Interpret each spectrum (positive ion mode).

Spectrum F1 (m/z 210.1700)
	117.0914/10000 <C6H13O2+>
	193.1436/3220 <C9H21O4+>
	178.0862/2888
	192.1017/2322
	150.0916/1459
	135.1016/993 <C6H15O3+>
	152.0705/690
	168.1019/643
	164.1067/571
	136.0758/548
	165.0902/423
	151.0754/422
	178.0497/419
	109.0653/383
	182.1176/369
	193.0862/365
	124.0759/356
	150.0552/353
Call: C9H24NO4+; most likely C9H20O4 as [M+NH4]+. No structure assigned. Likely class: Organooxygen compounds. It comes off at 195 s.

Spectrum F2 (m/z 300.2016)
	89.0603/10000 <C4H9O2+ (piece *CCOCCO)>
	133.0860/6294 <C6H13O3+ (piece *CCOCCOCCO)>
	283.1751/5586 <C12H27O7+>
	177.1122/1979
	239.1488/395
	195.1227/376
	107.0706/372
	130.0864/248
Call: C12H26O7, seen as [M+NH4]+; assigned to Hexaethylene glycol, OCCOCCOCCOCCOCCOCCO. Likely class: Organooxygen compounds. It comes off at 170 s.
Possible structures for C12H26O7 [M+NH4]+ (probability): Hexaethylene glycol, OCCOCCOCCOCCOCCOCCO 0.95 | something else 0.05

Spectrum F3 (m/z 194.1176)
	194.1181/10000 <precursor>
	135.0442/4888 <C8H7O2+>
	176.1070/650 <C11H14NO+>
	147.1170/506
	107.0495/452 <C7H7O+>
	124.0507/199
	89.0237/131
	176.0712/124
	141.9706/116
Call: C11H16NO2+; most likely C11H15NO2 as [M+H]+. No structure assigned. It comes off at 131 s.
Possible structures for C11H15NO2 [M+H]+ (probability): 2-phenyl-2-(propylamino)acetic acid, CCCNC(C(=O)O)c1ccccc1 0.14 | 2-phenyl-2-(trimethylazaniumyl)acetate, C[N+](C)(C)C(C(=O)[O-])c1ccccc1 0.07 | something else 0.79

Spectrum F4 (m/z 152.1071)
	152.1070/10000 <precursor>
	137.0836/9497 <C8H11NO+•>
	103.0758/1920
	135.1017/421
	122.0603/213
Call: C9H14NO+; most likely C9H13NO as [M+H]+. No structure assigned. It comes off at 158 s.

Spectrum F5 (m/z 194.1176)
	194.1178/10000 <precursor>
	135.0442/4629 <C8H7O2+>
	107.0496/1295 <C7H7O+>
	88.0763/532 <C4H10NO+>
	176.1067/220 <C11H14NO+>
	147.1167/149
Call: C11H16NO2+; most likely C11H15NO2 as [M+H]+. No structure assigned. It comes off at 116 s.
Possible structures for C11H15NO2 [M+H]+ (probability): 2-phenyl-2-(propylamino)acetic acid, CCCNC(C(=O)O)c1ccccc1 0.14 | 2-phenyl-2-(trimethylazaniumyl)acetate, C[N+](C)(C)C(C(=O)[O-])c1ccccc1 0.07 | something else 0.79

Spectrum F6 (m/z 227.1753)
	100.1126/10000 <C6H14N+>
	227.1754/4182 <precursor>
	209.1650/2783 <C12H21N2O+>
	83.0862/457 <C6H11+>
Call: Ion formula C12H23N2O2+; adduct and structure open. It comes off at 171 s.

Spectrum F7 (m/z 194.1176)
	194.1180/10000 <precursor>
	135.0442/4561 <C8H7O2+>
	177.1122/635
	176.1070/544 <C11H14NO+>
	107.0494/268 <C7H7O+>
	89.0602/215
	176.0704/139
	124.0510/119
	170.9737/106
	141.9704/98
Call: C11H16NO2+; most likely C11H15NO2 as [M+H]+. No structure assigned. It comes off at 153 s.
Possible structures for C11H15NO2 [M+H]+ (probability): 2-phenyl-2-(propylamino)acetic acid, CCCNC(C(=O)O)c1ccccc1 0.14 | 2-phenyl-2-(trimethylazaniumyl)acetate, C[N+](C)(C)C(C(=O)[O-])c1ccccc1 0.07 | something else 0.79

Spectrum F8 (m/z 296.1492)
	296.1501/10000 <precursor>
	250.1440/2812 <C14H20NO3+>
	165.0913/1720 <C10H13O2+>
	279.1339/1564
	149.0962/1429 <C10H13O+>
	238.1071/980 <C12H16NO4+>
	251.1401/940
	192.1020/917 <C11H14NO2+>
	208.1335/879 <C12H18NO2+>
	191.1066/842 <C12H15O2+>
	278.1418/779
	95.0497/731 <C6H7O+>
	263.9517/714
	105.0705/476 <C8H9+>
	223.1334/464 <C13H19O3+>
	132.0810/415 <C9H10N+>
	178.0867/390 <C10H12NO2+>
	139.0756/388 <C8H11O2+>
Call: C15H22NO5+; most likely C15H21NO5 as [M+H]+. No structure assigned. It comes off at 181 s.

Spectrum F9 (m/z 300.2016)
	89.0603/10000 <C4H9O2+ (piece *CCOCCO)>
	133.0861/6670 <C6H13O3+ (piece *CCOCCOCCO)>
	283.1752/5957 <C12H27O7+>
	177.1122/2075
	195.1229/499 <C8H19O5+ (piece *OCCOCCOCCOCCO)>
	239.1489/389
	107.0707/374
	130.0864/231
	151.0966/212
Call: C12H26O7, seen as [M+NH4]+; assigned to Hexaethylene glycol, OCCOCCOCCOCCOCCOCCO. Likely class: Organooxygen compounds. It comes off at 182 s.
Possible structures for C12H26O7 [M+NH4]+ (probability): Hexaethylene glycol, OCCOCCOCCOCCOCCOCCO 0.95 | something else 0.05

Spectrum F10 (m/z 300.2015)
	89.0603/10000 <C4H9O2+ (piece *CCOCCO)>
	133.0861/6021 <C6H13O3+ (piece *CCOCCOCCO)>
	283.1753/5054 <C12H27O7+>
	177.1123/2201
	195.1236/413 <C8H19O5+ (piece *OCCOCCOCCOCCO)>
	239.1485/359
	107.0709/344
	114.0916/275
	130.0869/247
Call: C12H26O7, seen as [M+NH4]+; assigned to Hexaethylene glycol, OCCOCCOCCOCCOCCOCCO. Likely class: Organooxygen compounds. It comes off at 165 s.
Possible structures for C12H26O7 [M+NH4]+ (probability): Hexaethylene glycol, OCCOCCOCCOCCOCCOCCO 0.95 | something else 0.05

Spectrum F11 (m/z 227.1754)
	100.1125/10000 <C6H14N+>
	227.1754/4419 <precursor>
	209.1650/2954 <C12H21N2O+>
	83.0862/421 <C6H11+>
Call: Ion formula C12H23N2O2+; adduct and structure open. It comes off at 178 s.

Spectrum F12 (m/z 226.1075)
	226.1086/10000 <precursor>
	208.0970/6841 <C11H14NO3+>
	137.0599/6675 <C8H9O2+>
	166.1227/6333
	208.1326/3318
	162.0077/2502
	84.9604/1398
	209.0810/1333 <C11H13O4+>
	161.9697/1198
	194.0815/1186 <C10H12NO3+>
	166.0863/1163 <C9H12NO2+>
	180.1016/1099 <C10H14NO2+>
	148.1120/1095 <C10H14N+>
	124.0764/967 <C7H10NO+>
	109.0650/925 <C7H9O+>
	126.0918/845 <C7H12NO+>
	152.0710/633 <C8H10NO2+>
	162.0914/607 <C10H12NO+>
Call: C11H16NO4+; most likely C11H15NO4 as [M+H]+. No structure assigned. It comes off at 178 s.

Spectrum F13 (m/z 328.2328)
	283.1753/10000 <C12H27O7+>
	89.0603/6821 <C4H9O2+>
	133.0861/6626 <C6H13O3+>
	177.1127/2903 <C8H17O4+>
	311.1220/860
	293.1386/841
	275.1293/797
	124.0759/736
	247.1341/709
	293.1082/642
	203.1090/585
	283.1280/570
	195.1242/566 <C8H19O5+>
	87.0446/565 <C4H7O2+>
	187.1118/469
	292.1204/413
	94.0655/409
	180.1026/390
Call: C14H34NO7+; most likely C14H30O7 as [M+NH4]+. No structure assigned. Likely class: Organooxygen compounds. It comes off at 169 s.

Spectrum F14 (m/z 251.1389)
	251.1391/10000 <precursor>
	140.0707/4346 <C7H10NO2+>
	122.0603/1438 <C7H8NO+>
	234.1128/1337 <C13H16NO3+>
	233.1294/1278 <C13H17N2O2+>
	206.1175/520 <C12H16NO2+>
	139.0864/394 <C7H11N2O+>
	223.1434/268
	138.0547/262 <C7H8NO2+>
	219.1127/228 <C12H15N2O2+>
	188.1063/227
	164.1066/213 <C10H14NO+>
	234.1326/197
	110.0605/190 <C6H8NO+>
	192.1020/189 <C11H14NO2+>
	191.0814/187 <C10H11N2O2+>
	233.0939/175
	138.0911/162
Call: C13H19N2O3+; most likely C13H18N2O3 as [M+H]+. No structure assigned. It comes off at 169 s.
Possible structures for C13H18N2O3 [M+H]+ (probability): Cladosin C (major tautomer), CC(C)=C1NC(=O)C(C(=N)C=CCC(C)O)=C1O 0.13 | something else 0.87

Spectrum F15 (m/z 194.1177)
	194.1175/10000 <precursor>
	135.0442/2620 <C8H7O2+>
	176.1069/1628 <C11H14NO+>
	150.0914/1111 <C9H12NO+>
	107.0497/226 <C7H7O+>
	176.0707/218
	148.0755/211 <C9H10NO+>
	168.1015/134 <C9H14NO2+>
	166.0856/129
	152.1065/123 <C9H14NO+>
	151.1105/102
	149.0596/94
	152.0706/92
	177.0541/90
	135.0919/84
	105.0702/70
	136.0755/69
	134.0600/68
Call: C11H16NO2+; most likely C11H15NO2 as [M+H]+. No structure assigned. It comes off at 183 s.
Possible structures for C11H15NO2 [M+H]+ (probability): 2-phenyl-2-(propylamino)acetic acid, CCCNC(C(=O)O)c1ccccc1 0.13 | 2-phenyl-2-(trimethylazaniumyl)acetate, C[N+](C)(C)C(C(=O)[O-])c1ccccc1 0.07 | something else 0.80

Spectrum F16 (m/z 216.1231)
	98.0606/10000 <C5H8NO+>
	140.0707/8311 <C7H10NO2+>
	216.1237/4963 <precursor>
	156.1020/4575 <C8H14NO2+>
	113.0601/4062 <C6H9O2+>
	125.0600/3120 <C7H9O2+>
	184.0969/2493 <C9H14NO3+>
	124.0760/2133 <C7H10NO+>
	166.0864/2097 <C9H12NO2+>
	142.0864/2059 <C7H12NO2+>
	172.0969/1945 <C8H14NO3+>
	85.0654/771 <C5H9O+>
	157.0859/753 <C8H13O3+>
	81.0342/638 <C5H5O+>
	112.0760/517 <C6H10NO+>
	139.0750/433 <C8H11O2+>
	97.0654/408 <C6H9O+>
	83.0498/380
Call: Ion formula C10H18NO4+; adduct and structure open. It comes off at 138 s.

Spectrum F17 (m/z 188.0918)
	128.0708/10000 <C6H10NO2+>
	146.0812/8496 <C6H12NO3+>
	114.0553/4602 <C5H8NO2+>
	156.0656/4004 <C7H10NO3+>
	86.0607/1804 <C4H8NO+>
	96.0449/1295 <C5H6NO+>
	188.0932/867 <precursor>
	142.0863/621 <C7H12NO2+>
	170.1175/606
	82.0294/423 <C4H4NO+>
	142.0500/409 <C6H8NO3+>
	129.0549/346
	98.0604/287
	170.0807/256
	124.0392/206
Call: C8H14NO4+; most likely C8H13NO4 as [M+H]+. No structure assigned. It comes off at 166 s.
Possible structures for C8H13NO4 [M+H]+ (probability): methyl (2S,4R)-1-acetyl-4-hydroxypyrrolidine-2-carboxylate, COC(=O)C1CC(O)CN1C(C)=O 0.09 | methyl (Z)-2-acetamido-4-methoxybut-2-enoate, COCC=C(NC(C)=O)C(=O)OC 0.06 | something else 0.85

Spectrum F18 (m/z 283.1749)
	89.0603/10000 <C4H9O2+ (piece *CCOCCO)>
	133.0861/4622 <C6H13O3+ (piece *CCOCCOCCO)>
	283.1777/1024 <precursor>
	177.1122/963 <C8H17O4+ (piece *CCOCCOCCOCCO)>
	107.0706/306
	130.0864/300
	130.1591/264
	239.1496/250 <C10H23O6+>
	87.0446/206 <C4H7O2+>
Call: Level 2: Hexaethylene glycol | C12H26O7 | [M+H]+ | OCCOCCOCCOCCOCCOCCO. Belongs to Organic oxygen compounds > Organooxygen compounds. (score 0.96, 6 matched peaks). It comes off at 177 s.

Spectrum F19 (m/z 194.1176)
	194.1177/10000 <precursor>
	135.0442/4941 <C8H7O2+>
	107.0496/1212 <C7H7O+>
	88.0762/529 <C4H10NO+>
	176.1071/204 <C11H14NO+>
	176.0706/141
	141.9705/124
	147.1170/112
Call: C11H16NO2+; most likely C11H15NO2 as [M+H]+. No structure assigned. It comes off at 110 s.
Possible structures for C11H15NO2 [M+H]+ (probability): 2-phenyl-2-(propylamino)acetic acid, CCCNC(C(=O)O)c1ccccc1 0.14 | 2-phenyl-2-(trimethylazaniumyl)acetate, C[N+](C)(C)C(C(=O)[O-])c1ccccc1 0.07 | something else 0.79

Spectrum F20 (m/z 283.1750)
	89.0603/10000 <C4H9O2+ (piece *CCOCCO)>
	133.0861/4702 <C6H13O3+ (piece *CCOCCOCCO)>
	283.1769/1129 <precursor>
	177.1123/948 <C8H17O4+ (piece *CCOCCOCCOCCO)>
	107.0708/397
	130.0865/262
	239.1492/253 <C10H23O6+>
	195.1230/217 <C8H19O5+ (piece *OCCOCCOCCOCCO)>
Call: Putatively Hexaethylene glycol (C12H26O7, [M+H]+): OCCOCCOCCOCCOCCOCCO. Class: Organic oxygen compounds / Organooxygen compounds. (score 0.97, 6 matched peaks). It comes off at 171 s.

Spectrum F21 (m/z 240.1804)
	195.1230/10000 <C8H19O5+>
	89.0604/4575 <C4H9O2+>
	133.0861/2756
	177.1127/830 <C8H17O4+>
	103.0396/616 <C4H7O3+>
	151.0971/606 <C6H15O4+>
	107.0710/557 <C4H11O3+>
	182.1547/477
	222.1505/384
Call: C10H26NO5+; most likely C10H22O5 as [M+NH4]+. No structure assigned. Likely class: Organooxygen compounds. It comes off at 120 s.
Possible structures for C10H22O5 [M+NH4]+ (probability): 3,6,9,12-Tetraoxatetradecan-1-ol, CCOCCOCCOCCOCCO 0.43 | something else 0.57

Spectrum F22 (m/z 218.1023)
	158.0813/10000 <C7H12NO3+>
	183.1017/5259
	99.0445/1558 <C5H7O2+>
	165.0911/1223
	155.1067/679
	204.0866/475 <C8H14NO5+>
	98.0606/457 <C5H8NO+>
	123.0807/402 <C8H11O+>
	137.0961/388
	127.0756/346
	186.0762/341
	141.0911/340
	95.0861/243
	87.0446/239
	125.0599/231
	126.0552/206
Call: Ion formula C9H16NO5+; adduct and structure open. Likely class: Carboxylic acids and derivatives. It comes off at 190 s.

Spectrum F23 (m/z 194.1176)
	194.1176/10000 <precursor>
	135.0442/2668 <C8H7O2+>
	176.1068/1320 <C11H14NO+>
	148.0757/351 <C9H10NO+>
	134.0601/313 <C8H8NO+>
	176.0708/310
	150.0912/227 <C9H12NO+>
	107.0496/213 <C7H7O+>
	162.0554/196
	166.0863/161 <C9H12NO2+>
	152.1075/157 <C9H14NO+>
	166.1226/102
	136.0753/94
	149.0598/80
	124.0759/74
	170.0444/72
	152.0712/72
	177.0535/61
Call: C11H16NO2+; most likely C11H15NO2 as [M+H]+. No structure assigned. It comes off at 189 s.
Possible structures for C11H15NO2 [M+H]+ (probability): 2-phenyl-2-(propylamino)acetic acid, CCCNC(C(=O)O)c1ccccc1 0.13 | 2-phenyl-2-(trimethylazaniumyl)acetate, C[N+](C)(C)C(C(=O)[O-])c1ccccc1 0.07 | something else 0.80

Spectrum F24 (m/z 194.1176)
	194.1180/10000 <precursor>
	135.0442/5283 <C8H7O2+>
	107.0495/446 <C7H7O+>
	176.1068/386 <C11H14NO+>
	147.1169/215
	124.0507/190
	176.0710/160
Call: Ion formula C11H16NO2+; adduct and structure open. It comes off at 126 s.

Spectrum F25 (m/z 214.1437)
	214.1437/10000 <precursor>
	196.1334/8848 <C11H18NO2+>
	109.0652/7114 <C7H9O+>
	154.1227/5093 <C9H16NO+>
	178.1226/4773 <C11H16NO+>
	141.0911/4348 <C8H13O2+>
	168.1383/2961 <C10H18NO+>
	141.0007/2554
	182.0811/2357
	158.0274/1715
	196.0966/1602
	154.0864/1477 <C8H12NO2+>
	140.0707/1364 <C7H10NO2+>
	169.0855/1310 <C9H13O3+>
	197.0806/1281
	151.0752/1136 <C9H11O2+>
	95.0497/919 <C6H7O+>
	98.0607/875 <C5H8NO+>
Call: Ion formula C11H20NO3+; adduct and structure open. It comes off at 173 s.

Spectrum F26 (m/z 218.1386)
	183.1017/10000 <C10H15O3+>
	158.0813/6777 <C7H12NO3+>
	99.0445/3022 <C5H7O2+>
	165.0911/2637 <C10H13O2+>
	155.1068/1294 <C9H15O2+>
	123.0806/738 <C8H11O+>
	127.0755/726 <C7H11O2+>
	137.0962/668 <C9H13O+>
	141.0910/585 <C8H13O2+>
	95.0860/508 <C7H11+>
	125.0599/485 <C7H9O2+>
	201.1124/476 <C10H17O4+>
	188.1280/464 <C9H18NO3+>
	204.0870/409
	119.0858/363
	97.0653/359
	186.0769/346
	139.1117/337
Call: Ion formula C10H20NO4+; adduct and structure open. It comes off at 194 s.

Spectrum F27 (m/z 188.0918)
	128.0708/10000 <C6H10NO2+>
	146.0813/9214 <C6H12NO3+>
	114.0553/4604 <C5H8NO2+>
	156.0656/4312 <C7H10NO3+>
	86.0607/1793 <C4H8NO+>
	96.0449/1321 <C5H6NO+>
	188.0923/1039 <precursor>
	82.0294/463 <C4H4NO+>
	129.0548/367
	142.0499/274
	98.0606/273
Call: Ion formula C8H14NO4+; adduct and structure open. It comes off at 178 s.

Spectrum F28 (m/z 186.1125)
	110.0604/10000 <C6H8NO+>
	186.1125/4951 <precursor>
	127.0630/3293
	142.0864/2424 <C7H12NO2+>
	112.0761/2361 <C6H10NO+>
	154.0864/1636 <C8H12NO2+>
	168.1011/1337
	127.0754/1208 <C7H11O2+>
	84.9602/773
	109.0652/642 <C7H9O+>
	85.0655/624 <C5H9O+>
	136.0758/518 <C8H10NO+>
	82.0657/480 <C5H8N+>
	125.0963/440 <C8H13O+>
	126.0913/413 <C7H12NO+>
	151.0747/360
	107.0859/354
	169.0857/328
Call: Ion formula C9H16NO3+; adduct and structure open. It comes off at 175 s.

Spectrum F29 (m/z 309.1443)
	309.1435/10000 <precursor>
	291.1342/3271 <C15H19N2O4+>
	277.1183/1846 <C14H17N2O4+>
	292.1160/1713
	273.1244/1399 <C15H17N2O3+>
	130.1591/1371
	264.1217/1307
	246.1125/855 <C14H16NO3+>
	291.1698/670
	152.0708/630 <C8H10NO2+>
	249.1243/615 <C13H17N2O3+>
	231.1124/614 <C13H15N2O2+>
	124.0760/567 <C7H10NO+>
	263.1401/526 <C14H19N2O3+>
	148.0759/492 <C9H10NO+>
	259.1086/469 <C14H15N2O3+>
	245.1289/446 <C14H17N2O2+>
	166.0863/432 <C9H12NO2+>
Call: Ion formula C15H21N2O5+; adduct and structure open. It comes off at 183 s.

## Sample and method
Source given for the study: environmental samples
Acquired on: Q Exactive
Study design: Marine dissolved organic matter from surface seawater at a pier was analysed by two-dimensional LC-MS/MS. Fractions from the first-dimension separation and pooled samples were measured, with blanks for background.
Material: seawater dissolved organic matter
Setting: surface seawater, pier
Method: acidic mobile phase
Title: 2D-DOM I
